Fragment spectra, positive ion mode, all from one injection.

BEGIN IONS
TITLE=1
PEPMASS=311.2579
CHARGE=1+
279.2317 100 C18H31O2+ (CH4O lost)
121.1013 95 C9H13+ (C10H22O3 lost)
81.0700 93 C6H9+
95.0855 87 C7H11+
135.1171 78 C10H15+ (C9H20O3 lost)
233.2263 78 C17H29+ (C2H6O3 lost)
69.0702 74 C5H9+
153.1274 68 C10H17O+ (C9H18O2 lost)
109.1012 67 C8H13+
83.0856 61 C6H11+
END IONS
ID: Composition C19H35O3+; not identified further. Eluted at 6.7 min.

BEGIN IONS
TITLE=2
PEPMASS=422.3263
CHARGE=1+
127.0755 100 C7H11O2+
261.2211 38 C18H29O+ (C7H15NO3 lost)
81.0700 24 C6H9+
85.0284 13 C4H5O2+
243.2104 12 C18H27+ (C7H17NO4 lost)
109.1012 11 C8H13+
95.0855 11 C7H11+
121.1013 11 C9H13+
135.1170 9 C10H15+
149.1325 8 C11H17+
END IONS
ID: Tentative composition C25H44NO4+. Eluted at 6.9 min.

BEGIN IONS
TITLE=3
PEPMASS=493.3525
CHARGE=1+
149.0598 100 C9H9O2+
309.2787 37 C20H37O2+ (C9H12O4 lost)
310.2819 11
105.0335 8 C7H5O+
150.0633 8
81.0700 4 C6H9+
69.0702 4
97.0648 3
83.0856 3
95.0856 3
END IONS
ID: C29H49O6+; most likely C29H48O6 as [M+H]+. No structure assigned. Eluted at 7.0 min.
Structure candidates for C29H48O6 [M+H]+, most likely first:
- 20% CCCCCCC(O)CCCCCCCCCCC(=O)OCCOCCOC(=O)c1ccccc1 (in silico)
- 80% none of these

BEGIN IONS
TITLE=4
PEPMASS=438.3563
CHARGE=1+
141.0913 100 C8H13O2+
97.0648 81 C6H9O+
123.0806 55 C8H11O+
95.0855 31 C7H11+
81.0700 27 C6H9+
142.0946 10
263.2369 8 C18H31O+ (C8H17NO3 lost)
89.0598 8
109.1014 5 C8H13+
133.0863 5
END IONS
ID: C26H48NO4+; most likely C26H44O4 as [M+NH4]+. No structure assigned. Eluted at 7.2 min.

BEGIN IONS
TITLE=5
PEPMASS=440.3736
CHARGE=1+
141.0913 100 C8H13O2+
97.0649 51 C6H9O+
123.0806 48 C8H11O+
95.0855 17 C7H11+
81.0700 13 C6H9+
142.0947 6
90.9764 5
123.0422 5
144.9981 5
79.0544 4 C6H7+
END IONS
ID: C26H50NO4+; most likely C26H46O4 as [M+NH4]+. No structure assigned. Eluted at 7.5 min.
